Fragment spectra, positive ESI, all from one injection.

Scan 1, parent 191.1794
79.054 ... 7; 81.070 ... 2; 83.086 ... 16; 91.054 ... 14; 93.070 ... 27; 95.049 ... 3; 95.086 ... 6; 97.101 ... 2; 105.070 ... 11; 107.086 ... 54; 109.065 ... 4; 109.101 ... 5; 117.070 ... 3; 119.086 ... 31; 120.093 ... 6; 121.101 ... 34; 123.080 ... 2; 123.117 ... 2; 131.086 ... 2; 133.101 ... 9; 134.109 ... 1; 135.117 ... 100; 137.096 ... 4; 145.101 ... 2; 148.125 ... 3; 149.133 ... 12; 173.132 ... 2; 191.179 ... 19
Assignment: Ion formula C14H23+; adduct and structure open. May be an in-source fragment. It comes off at 586 s.
Peak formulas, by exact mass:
- m/z 79.054 C6H7+
- m/z 83.086 C6H11+
- m/z 91.054 C7H7+
- m/z 93.070 C7H9+
- m/z 95.086 C7H11+
- m/z 105.070 C8H9+
- m/z 107.086 C8H11+
- m/z 109.101 C8H13+
- m/z 119.086 C9H11+
- m/z 133.101 C10H13+
- m/z 135.117 C10H15+
- m/z 149.133 C11H17+
- m/z 191.179 C14H23+ precursor

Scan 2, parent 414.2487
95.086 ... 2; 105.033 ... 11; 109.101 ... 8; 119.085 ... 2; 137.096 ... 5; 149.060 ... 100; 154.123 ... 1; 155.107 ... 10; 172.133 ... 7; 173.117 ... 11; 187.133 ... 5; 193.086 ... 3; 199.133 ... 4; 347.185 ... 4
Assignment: Ion formula C21H36NO7+; adduct and structure open. It comes off at 582 s.
Peak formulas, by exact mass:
- m/z 105.033 C7H5O+
- m/z 109.101 C8H13+
- m/z 137.096 C9H13O+
- m/z 149.060 C9H9O2+
- m/z 155.107 C9H15O2+
- m/z 172.133 C9H18NO2+
- m/z 173.117 C9H17O3+
- m/z 187.133 C10H19O3+
- m/z 199.133 C11H19O3+

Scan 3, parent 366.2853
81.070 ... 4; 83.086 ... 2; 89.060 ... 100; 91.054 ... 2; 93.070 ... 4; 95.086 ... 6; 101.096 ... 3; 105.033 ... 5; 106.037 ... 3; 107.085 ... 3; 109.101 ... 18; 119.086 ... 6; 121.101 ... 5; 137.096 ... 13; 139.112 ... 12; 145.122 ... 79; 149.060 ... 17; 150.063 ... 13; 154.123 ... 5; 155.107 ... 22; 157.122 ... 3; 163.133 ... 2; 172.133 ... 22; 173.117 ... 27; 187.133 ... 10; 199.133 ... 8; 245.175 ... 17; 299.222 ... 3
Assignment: Ion formula C18H40NO6+; adduct and structure open. It comes off at 582 s.
Peak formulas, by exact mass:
- m/z 89.060 C4H9O2+
- m/z 93.070 C7H9+
- m/z 95.086 C7H11+
- m/z 105.033 C7H5O+
- m/z 109.101 C8H13+
- m/z 119.086 C9H11+
- m/z 137.096 C9H13O+
- m/z 139.112 C9H15O+
- m/z 145.122 C8H17O2+
- m/z 149.060 C9H9O2+
- m/z 154.123 C9H16NO+
- m/z 155.107 C9H15O2+
- m/z 172.133 C9H18NO2+
- m/z 173.117 C9H17O3+
- m/z 187.133 C10H19O3+
- m/z 199.133 C11H19O3+

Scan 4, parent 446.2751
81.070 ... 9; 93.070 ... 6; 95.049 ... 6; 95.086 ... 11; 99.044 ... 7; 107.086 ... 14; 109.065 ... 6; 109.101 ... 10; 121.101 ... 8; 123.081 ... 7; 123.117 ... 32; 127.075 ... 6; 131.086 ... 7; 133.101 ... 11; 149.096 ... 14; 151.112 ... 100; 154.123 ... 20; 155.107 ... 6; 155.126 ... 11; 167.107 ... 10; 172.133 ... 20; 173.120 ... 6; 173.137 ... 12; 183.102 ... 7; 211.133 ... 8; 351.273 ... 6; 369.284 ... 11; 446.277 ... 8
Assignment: Ion formula C22H40NO8+; adduct and structure open. It comes off at 576 s.
Peak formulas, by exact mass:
- m/z 81.070 C6H9+
- m/z 93.070 C7H9+
- m/z 95.049 C6H7O+
- m/z 95.086 C7H11+
- m/z 99.044 C5H7O2+
- m/z 107.086 C8H11+
- m/z 109.065 C7H9O+
- m/z 109.101 C8H13+
- m/z 123.081 C8H11O+
- m/z 123.117 C9H15+
- m/z 127.075 C7H11O2+
- m/z 131.086 C10H11+
- m/z 133.101 C10H13+
- m/z 149.096 C10H13O+
- m/z 151.112 C10H15O+
- m/z 154.123 C9H16NO+
- m/z 155.107 C9H15O2+
- m/z 167.107 C10H15O2+
- m/z 172.133 C9H18NO2+
- m/z 183.102 C10H15O3+
- m/z 211.133 C12H19O3+
- m/z 446.277 C22H40NO8+ precursor

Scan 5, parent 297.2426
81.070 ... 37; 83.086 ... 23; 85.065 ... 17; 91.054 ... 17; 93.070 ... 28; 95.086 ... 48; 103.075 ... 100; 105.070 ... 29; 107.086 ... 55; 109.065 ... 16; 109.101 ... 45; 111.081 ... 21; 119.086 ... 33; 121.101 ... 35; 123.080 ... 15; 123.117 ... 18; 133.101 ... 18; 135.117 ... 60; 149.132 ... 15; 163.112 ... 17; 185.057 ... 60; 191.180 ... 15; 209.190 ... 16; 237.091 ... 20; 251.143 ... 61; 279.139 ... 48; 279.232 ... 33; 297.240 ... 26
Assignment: Ion formula C18H33O3+; adduct and structure open. It comes off at 587 s.
Peak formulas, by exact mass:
- m/z 81.070 C6H9+
- m/z 83.086 C6H11+
- m/z 85.065 C5H9O+
- m/z 91.054 C7H7+
- m/z 93.070 C7H9+
- m/z 95.086 C7H11+
- m/z 103.075 C5H11O2+
- m/z 105.070 C8H9+
- m/z 107.086 C8H11+
- m/z 109.065 C7H9O+
- m/z 109.101 C8H13+
- m/z 111.081 C7H11O+
- m/z 119.086 C9H11+
- m/z 123.080 C8H11O+
- m/z 123.117 C9H15+
- m/z 133.101 C10H13+
- m/z 135.117 C10H15+
- m/z 149.132 C11H17+
- m/z 163.112 C11H15O+
- m/z 191.180 C14H23+
- m/z 209.190 C14H25O+
- m/z 279.232 C18H31O2+
- m/z 297.240 C18H33O3+ precursor

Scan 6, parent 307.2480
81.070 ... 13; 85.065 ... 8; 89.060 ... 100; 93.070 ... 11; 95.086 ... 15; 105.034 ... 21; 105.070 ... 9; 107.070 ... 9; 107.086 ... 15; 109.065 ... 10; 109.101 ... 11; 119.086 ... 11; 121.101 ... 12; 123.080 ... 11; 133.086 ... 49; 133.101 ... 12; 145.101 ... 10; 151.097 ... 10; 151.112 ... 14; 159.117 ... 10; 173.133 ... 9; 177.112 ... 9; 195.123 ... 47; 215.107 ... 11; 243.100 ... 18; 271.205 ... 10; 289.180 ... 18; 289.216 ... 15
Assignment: Likely formula C16H34O5 ([M+H]+, ion C16H35O5+). Class: Organooxygen compounds. It comes off at 579 s.
Peak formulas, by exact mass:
- m/z 81.070 C6H9+
- m/z 85.065 C5H9O+
- m/z 89.060 C4H9O2+
- m/z 93.070 C7H9+
- m/z 95.086 C7H11+
- m/z 105.070 C8H9+
- m/z 107.070 C4H11O3+
- m/z 107.086 C8H11+
- m/z 109.065 C7H9O+
- m/z 109.101 C8H13+
- m/z 119.086 C9H11+
- m/z 123.080 C8H11O+
- m/z 133.086 C6H13O3+
- m/z 133.101 C10H13+
- m/z 145.101 C11H13+
- m/z 151.097 C6H15O4+
- m/z 151.112 C10H15O+
- m/z 159.117 C12H15+
- m/z 177.112 C8H17O4+
- m/z 195.123 C8H19O5+
Ranked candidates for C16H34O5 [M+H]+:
- CCCCCCCCOCCOCCOCCOCCO: 0.28
- none of these: 0.72

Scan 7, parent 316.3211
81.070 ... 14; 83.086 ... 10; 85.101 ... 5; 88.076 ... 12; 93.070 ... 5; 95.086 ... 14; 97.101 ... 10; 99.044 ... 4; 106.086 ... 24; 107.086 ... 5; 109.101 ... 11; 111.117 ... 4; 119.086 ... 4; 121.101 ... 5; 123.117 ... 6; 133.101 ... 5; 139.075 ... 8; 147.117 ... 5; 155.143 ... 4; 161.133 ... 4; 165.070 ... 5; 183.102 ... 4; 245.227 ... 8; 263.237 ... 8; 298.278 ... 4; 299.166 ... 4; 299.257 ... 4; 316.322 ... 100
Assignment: Ion formula C19H42NO2+; adduct and structure open. It comes off at 575 s.
Peak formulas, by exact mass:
- m/z 81.070 C6H9+
- m/z 83.086 C6H11+
- m/z 85.101 C6H13+
- m/z 93.070 C7H9+
- m/z 95.086 C7H11+
- m/z 97.101 C7H13+
- m/z 107.086 C8H11+
- m/z 109.101 C8H13+
- m/z 111.117 C8H15+
- m/z 123.117 C9H15+
- m/z 155.143 C10H19O+
- m/z 316.322 C19H42NO2+ precursor

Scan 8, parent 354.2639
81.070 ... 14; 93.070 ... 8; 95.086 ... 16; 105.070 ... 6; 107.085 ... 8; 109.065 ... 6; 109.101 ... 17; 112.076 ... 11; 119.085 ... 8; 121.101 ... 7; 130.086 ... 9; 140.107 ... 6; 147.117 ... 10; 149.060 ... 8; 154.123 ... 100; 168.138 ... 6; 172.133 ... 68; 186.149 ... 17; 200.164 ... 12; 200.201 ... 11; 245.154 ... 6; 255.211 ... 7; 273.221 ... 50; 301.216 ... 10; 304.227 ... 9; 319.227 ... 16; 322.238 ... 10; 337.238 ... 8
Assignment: Ion formula C20H36NO4+; adduct and structure open. It comes off at 588 s.
Peak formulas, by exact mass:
- m/z 81.070 C6H9+
- m/z 93.070 C7H9+
- m/z 95.086 C7H11+
- m/z 105.070 C8H9+
- m/z 107.085 C8H11+
- m/z 109.065 C7H9O+
- m/z 109.101 C8H13+
- m/z 119.085 C9H11+
- m/z 147.117 C11H15+
- m/z 149.060 C9H9O2+
- m/z 154.123 C9H16NO+
- m/z 168.138 C10H18NO+
- m/z 172.133 C9H18NO2+
- m/z 186.149 C10H20NO2+
- m/z 200.164 C11H22NO2+
- m/z 200.201 C12H26NO+
- m/z 255.211 C19H27+
- m/z 273.221 C19H29O+
- m/z 301.216 C20H29O2+
- m/z 304.227 C19H30NO2+
- m/z 319.227 C20H31O3+
- m/z 322.238 C19H32NO3+
- m/z 337.238 C20H33O4+

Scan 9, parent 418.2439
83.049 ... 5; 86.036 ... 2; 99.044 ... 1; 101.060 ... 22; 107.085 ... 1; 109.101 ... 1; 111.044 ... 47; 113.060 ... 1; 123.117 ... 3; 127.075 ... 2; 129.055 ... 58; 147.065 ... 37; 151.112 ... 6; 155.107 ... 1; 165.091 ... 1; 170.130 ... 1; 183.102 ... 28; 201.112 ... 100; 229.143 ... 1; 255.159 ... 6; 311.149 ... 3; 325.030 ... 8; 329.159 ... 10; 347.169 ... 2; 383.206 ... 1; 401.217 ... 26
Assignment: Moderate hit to (AA-BD)2 cylic, O=C1CCCCC(=O)OCCCCOC(=O)CCCCC(=O)OCCCCO1; C20H32O8 as [M+NH4]+. The formula is firmer than the structure. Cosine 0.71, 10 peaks. It comes off at 575 s.
Peak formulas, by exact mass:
- m/z 83.049 C5H7O+
- m/z 101.060 C5H9O2+
- m/z 111.044 C6H7O2+
- m/z 129.055 C6H9O3+
- m/z 147.065 C6H11O4+
- m/z 183.102 C10H15O3+
- m/z 201.112 C10H17O4+
- m/z 255.159 C14H23O4+
- m/z 401.217 C20H33O8+

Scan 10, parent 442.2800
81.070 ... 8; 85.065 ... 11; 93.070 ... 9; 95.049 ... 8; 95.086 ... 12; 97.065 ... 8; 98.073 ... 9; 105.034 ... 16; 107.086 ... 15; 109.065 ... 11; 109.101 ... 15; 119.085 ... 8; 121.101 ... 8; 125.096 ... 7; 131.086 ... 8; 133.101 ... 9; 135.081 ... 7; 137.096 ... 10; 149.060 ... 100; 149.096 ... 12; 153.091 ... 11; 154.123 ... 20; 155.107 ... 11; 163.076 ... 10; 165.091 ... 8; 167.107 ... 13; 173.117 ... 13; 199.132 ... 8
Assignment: Tentative composition C23H40NO7+. It comes off at 583 s.
Peak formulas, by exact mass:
- m/z 81.070 C6H9+
- m/z 85.065 C5H9O+
- m/z 93.070 C7H9+
- m/z 95.049 C6H7O+
- m/z 95.086 C7H11+
- m/z 97.065 C6H9O+
- m/z 105.034 C7H5O+
- m/z 107.086 C8H11+
- m/z 109.065 C7H9O+
- m/z 109.101 C8H13+
- m/z 119.085 C9H11+
- m/z 125.096 C8H13O+
- m/z 131.086 C10H11+
- m/z 133.101 C10H13+
- m/z 135.081 C9H11O+
- m/z 137.096 C9H13O+
- m/z 149.060 C9H9O2+
- m/z 149.096 C10H13O+
- m/z 153.091 C9H13O2+
- m/z 154.123 C9H16NO+
- m/z 155.107 C9H15O2+
- m/z 163.076 C10H11O2+
- m/z 165.091 C10H13O2+
- m/z 167.107 C10H15O2+
- m/z 173.117 C9H17O3+
- m/z 199.132 C11H19O3+

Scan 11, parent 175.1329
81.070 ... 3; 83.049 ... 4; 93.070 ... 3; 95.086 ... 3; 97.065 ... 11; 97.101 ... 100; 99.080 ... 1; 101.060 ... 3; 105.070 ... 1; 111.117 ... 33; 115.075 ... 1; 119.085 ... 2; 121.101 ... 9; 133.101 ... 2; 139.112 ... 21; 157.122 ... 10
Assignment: Likely formula C9H18O3 ([M+H]+, ion C9H19O3+). It comes off at 589 s.
Peak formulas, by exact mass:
- m/z 83.049 C5H7O+
- m/z 97.065 C6H9O+
- m/z 97.101 C7H13+
- m/z 111.117 C8H15+
- m/z 139.112 C9H15O+
- m/z 157.122 C9H17O2+
Ranked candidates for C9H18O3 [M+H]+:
- Nonanoic acid, 3-hydroxy-, (S)-, CCCCCCC(O)CC(=O)O: 0.06
- 3-hydroxy-4-methyloctanoic acid, CCCCC(C)C(O)CC(=O)O: 0.05
- none of these: 0.89

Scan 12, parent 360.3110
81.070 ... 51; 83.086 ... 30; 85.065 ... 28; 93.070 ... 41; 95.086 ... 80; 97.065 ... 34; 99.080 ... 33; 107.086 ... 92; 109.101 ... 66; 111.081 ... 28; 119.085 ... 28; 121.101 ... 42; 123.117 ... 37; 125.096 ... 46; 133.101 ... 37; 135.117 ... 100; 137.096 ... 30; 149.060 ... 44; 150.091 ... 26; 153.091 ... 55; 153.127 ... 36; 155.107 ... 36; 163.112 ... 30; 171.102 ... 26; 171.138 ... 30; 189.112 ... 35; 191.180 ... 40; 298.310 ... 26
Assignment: Ion formula C20H42NO4+; adduct and structure open. It comes off at 586 s.
Peak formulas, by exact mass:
- m/z 81.070 C6H9+
- m/z 83.086 C6H11+
- m/z 85.065 C5H9O+
- m/z 93.070 C7H9+
- m/z 95.086 C7H11+
- m/z 97.065 C6H9O+
- m/z 99.080 C6H11O+
- m/z 107.086 C8H11+
- m/z 109.101 C8H13+
- m/z 111.081 C7H11O+
- m/z 119.085 C9H11+
- m/z 123.117 C9H15+
- m/z 125.096 C8H13O+
- m/z 133.101 C10H13+
- m/z 135.117 C10H15+
- m/z 137.096 C9H13O+
- m/z 150.091 C9H12NO+
- m/z 153.091 C9H13O2+
- m/z 153.127 C10H17O+
- m/z 155.107 C9H15O2+
- m/z 163.112 C11H15O+
- m/z 171.102 C9H15O3+
- m/z 171.138 C10H19O2+
- m/z 189.112 C9H17O4+
- m/z 191.180 C14H23+

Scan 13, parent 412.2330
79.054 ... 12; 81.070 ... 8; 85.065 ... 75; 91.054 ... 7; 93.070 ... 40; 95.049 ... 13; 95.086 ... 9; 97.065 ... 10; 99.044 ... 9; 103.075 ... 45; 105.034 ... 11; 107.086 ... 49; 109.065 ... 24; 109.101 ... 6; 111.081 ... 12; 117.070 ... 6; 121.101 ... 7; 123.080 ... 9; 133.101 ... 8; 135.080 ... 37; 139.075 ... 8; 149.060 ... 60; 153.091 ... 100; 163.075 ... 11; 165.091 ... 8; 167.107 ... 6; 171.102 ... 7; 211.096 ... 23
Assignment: Likely formula C21H30O7 ([M+NH4]+, ion C21H34NO7+). It comes off at 574 s.
Peak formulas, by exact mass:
- m/z 79.054 C6H7+
- m/z 81.070 C6H9+
- m/z 85.065 C5H9O+
- m/z 91.054 C7H7+
- m/z 93.070 C7H9+
- m/z 95.049 C6H7O+
- m/z 95.086 C7H11+
- m/z 97.065 C6H9O+
- m/z 99.044 C5H7O2+
- m/z 103.075 C5H11O2+
- m/z 105.034 C7H5O+
- m/z 107.086 C8H11+
- m/z 109.065 C7H9O+
- m/z 109.101 C8H13+
- m/z 111.081 C7H11O+
- m/z 117.070 C9H9+
- m/z 123.080 C8H11O+
- m/z 133.101 C10H13+
- m/z 135.080 C9H11O+
- m/z 139.075 C8H11O2+
- m/z 149.060 C9H9O2+
- m/z 153.091 C9H13O2+
- m/z 163.075 C10H11O2+
- m/z 165.091 C10H13O2+
- m/z 167.107 C10H15O2+
- m/z 171.102 C9H15O3+
- m/z 211.096 C11H15O4+
Ranked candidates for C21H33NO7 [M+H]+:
- COC1COC(=O)CC=CC(C)C(OC)COC(=O)C(C)NC(=O)CC=CC1C: 0.14
- none of these: 0.86

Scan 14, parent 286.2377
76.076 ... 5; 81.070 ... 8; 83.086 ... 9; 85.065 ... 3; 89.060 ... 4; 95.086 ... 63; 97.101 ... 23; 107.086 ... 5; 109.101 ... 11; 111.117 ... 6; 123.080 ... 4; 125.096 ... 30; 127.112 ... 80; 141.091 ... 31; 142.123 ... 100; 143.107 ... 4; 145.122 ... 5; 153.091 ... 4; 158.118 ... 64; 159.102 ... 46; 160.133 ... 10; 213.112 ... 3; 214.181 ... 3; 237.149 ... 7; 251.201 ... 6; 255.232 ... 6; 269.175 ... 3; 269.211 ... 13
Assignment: Ion formula C16H32NO3+; adduct and structure open. It comes off at 584 s.
Peak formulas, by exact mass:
- m/z 81.070 C6H9+
- m/z 83.086 C6H11+
- m/z 95.086 C7H11+
- m/z 97.101 C7H13+
- m/z 107.086 C8H11+
- m/z 109.101 C8H13+
- m/z 111.117 C8H15+
- m/z 123.080 C8H11O+
- m/z 125.096 C8H13O+
- m/z 127.112 C8H15O+
- m/z 141.091 C8H13O2+
- m/z 143.107 C8H15O2+
- m/z 145.122 C8H17O2+
- m/z 158.118 C8H16NO2+
- m/z 159.102 C8H15O3+
- m/z 160.133 C8H18NO2+
- m/z 251.201 C16H27O2+
- m/z 269.211 C16H29O3+

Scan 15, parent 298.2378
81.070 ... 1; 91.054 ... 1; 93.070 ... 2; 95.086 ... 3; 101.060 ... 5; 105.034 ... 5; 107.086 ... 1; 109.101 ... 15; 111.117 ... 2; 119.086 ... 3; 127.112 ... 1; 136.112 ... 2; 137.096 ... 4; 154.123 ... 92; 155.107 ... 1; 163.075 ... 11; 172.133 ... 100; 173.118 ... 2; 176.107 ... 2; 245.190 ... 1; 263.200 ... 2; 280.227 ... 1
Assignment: Ion formula C17H32NO3+; adduct and structure open. It comes off at 580 s.
Peak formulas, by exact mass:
- m/z 101.060 C5H9O2+
- m/z 105.034 C7H5O+
- m/z 109.101 C8H13+
- m/z 137.096 C9H13O+
- m/z 154.123 C9H16NO+
- m/z 163.075 C10H11O2+
- m/z 172.133 C9H18NO2+

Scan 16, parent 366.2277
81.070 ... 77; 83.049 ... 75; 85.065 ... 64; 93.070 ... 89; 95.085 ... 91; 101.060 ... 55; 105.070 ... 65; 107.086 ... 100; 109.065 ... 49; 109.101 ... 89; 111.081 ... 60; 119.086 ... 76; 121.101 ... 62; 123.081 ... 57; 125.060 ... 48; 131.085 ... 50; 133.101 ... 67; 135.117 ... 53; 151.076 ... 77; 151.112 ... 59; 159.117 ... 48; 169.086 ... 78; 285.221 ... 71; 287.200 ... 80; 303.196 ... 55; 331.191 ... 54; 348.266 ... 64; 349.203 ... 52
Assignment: Tentative composition C20H32NO5+. It comes off at 577 s.
Peak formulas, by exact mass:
- m/z 81.070 C6H9+
- m/z 83.049 C5H7O+
- m/z 85.065 C5H9O+
- m/z 93.070 C7H9+
- m/z 95.085 C7H11+
- m/z 101.060 C5H9O2+
- m/z 105.070 C8H9+
- m/z 107.086 C8H11+
- m/z 109.065 C7H9O+
- m/z 109.101 C8H13+
- m/z 111.081 C7H11O+
- m/z 119.086 C9H11+
- m/z 123.081 C8H11O+
- m/z 125.060 C7H9O2+
- m/z 131.085 C10H11+
- m/z 133.101 C10H13+
- m/z 135.117 C10H15+
- m/z 151.076 C9H11O2+
- m/z 151.112 C10H15O+
- m/z 159.117 C12H15+
- m/z 169.086 C9H13O3+
- m/z 287.200 C19H27O2+
- m/z 303.196 C19H27O3+
- m/z 331.191 C20H27O4+

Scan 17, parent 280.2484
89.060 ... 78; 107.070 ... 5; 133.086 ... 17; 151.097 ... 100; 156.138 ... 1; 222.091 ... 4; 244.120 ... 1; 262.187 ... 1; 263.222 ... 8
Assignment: Likely formula C14H30O4 ([M+NH4]+, ion C14H34NO4+). Class: Organooxygen compounds. It comes off at 577 s.
Peak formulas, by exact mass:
- m/z 107.070 C4H11O3+
- m/z 151.097 C6H15O4+
- m/z 263.222 C14H31O4+
Ranked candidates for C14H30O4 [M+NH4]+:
- 2-[2-(2-octoxyethoxy)ethoxy]ethanol, CCCCCCCCOCCOCCOCCO: 0.43
- none of these: 0.57

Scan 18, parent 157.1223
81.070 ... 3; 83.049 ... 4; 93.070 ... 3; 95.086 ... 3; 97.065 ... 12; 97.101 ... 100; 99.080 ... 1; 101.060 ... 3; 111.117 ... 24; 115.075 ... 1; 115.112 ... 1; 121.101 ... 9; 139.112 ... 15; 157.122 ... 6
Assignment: Likely formula C9H16O2 ([M+H]+, ion C9H17O2+). Class: Lactones. It comes off at 587 s.
Peak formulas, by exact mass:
- m/z 83.049 C5H7O+
- m/z 97.065 C6H9O+
- m/z 97.101 C7H13+
- m/z 111.117 C8H15+
- m/z 139.112 C9H15O+
- m/z 157.122 C9H17O2+ precursor
Ranked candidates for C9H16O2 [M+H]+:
- 3-Methyl-4-octanolide, CCCCC1OC(=O)CC1C: 0.15
- 4,4-dimethyl-5-propan-2-yloxolan-2-one, CC(C)C1OC(=O)CC1(C)C: 0.06
- 4-butyl-4-methyloxolan-2-one, CCCCC1(C)COC(=O)C1: 0.05
- none of these: 0.74

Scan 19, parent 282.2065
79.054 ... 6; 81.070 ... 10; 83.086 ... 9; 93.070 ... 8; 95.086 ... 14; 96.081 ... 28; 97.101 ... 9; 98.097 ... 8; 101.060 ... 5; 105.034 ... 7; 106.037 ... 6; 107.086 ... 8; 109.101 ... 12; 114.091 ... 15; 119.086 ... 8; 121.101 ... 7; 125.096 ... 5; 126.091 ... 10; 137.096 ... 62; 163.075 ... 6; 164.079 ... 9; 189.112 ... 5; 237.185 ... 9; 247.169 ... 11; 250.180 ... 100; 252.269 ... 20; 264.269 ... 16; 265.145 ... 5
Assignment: Ion formula C16H28NO3+; adduct and structure open. It comes off at 579 s.
Peak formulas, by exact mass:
- m/z 79.054 C6H7+
- m/z 81.070 C6H9+
- m/z 83.086 C6H11+
- m/z 93.070 C7H9+
- m/z 95.086 C7H11+
- m/z 96.081 C6H10N+
- m/z 97.101 C7H13+
- m/z 98.097 C6H12N+
- m/z 101.060 C5H9O2+
- m/z 105.034 C7H5O+
- m/z 107.086 C8H11+
- m/z 109.101 C8H13+
- m/z 114.091 C6H12NO+
- m/z 119.086 C9H11+
- m/z 125.096 C8H13O+
- m/z 126.091 C7H12NO+
- m/z 137.096 C9H13O+
- m/z 237.185 C15H25O2+
- m/z 247.169 C16H23O2+
- m/z 250.180 C15H24NO2+

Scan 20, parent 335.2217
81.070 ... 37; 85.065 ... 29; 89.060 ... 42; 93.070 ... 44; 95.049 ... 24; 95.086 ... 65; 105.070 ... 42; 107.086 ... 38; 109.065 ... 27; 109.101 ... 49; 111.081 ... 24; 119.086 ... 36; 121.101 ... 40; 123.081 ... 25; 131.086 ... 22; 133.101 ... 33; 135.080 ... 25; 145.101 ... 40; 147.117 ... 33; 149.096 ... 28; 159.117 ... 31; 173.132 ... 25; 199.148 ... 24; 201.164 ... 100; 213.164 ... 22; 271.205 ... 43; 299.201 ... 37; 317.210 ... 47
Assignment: Unknown. It comes off at 577 s.

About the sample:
Source given for the study: environmental samples
Instrument: Q Exactive
Study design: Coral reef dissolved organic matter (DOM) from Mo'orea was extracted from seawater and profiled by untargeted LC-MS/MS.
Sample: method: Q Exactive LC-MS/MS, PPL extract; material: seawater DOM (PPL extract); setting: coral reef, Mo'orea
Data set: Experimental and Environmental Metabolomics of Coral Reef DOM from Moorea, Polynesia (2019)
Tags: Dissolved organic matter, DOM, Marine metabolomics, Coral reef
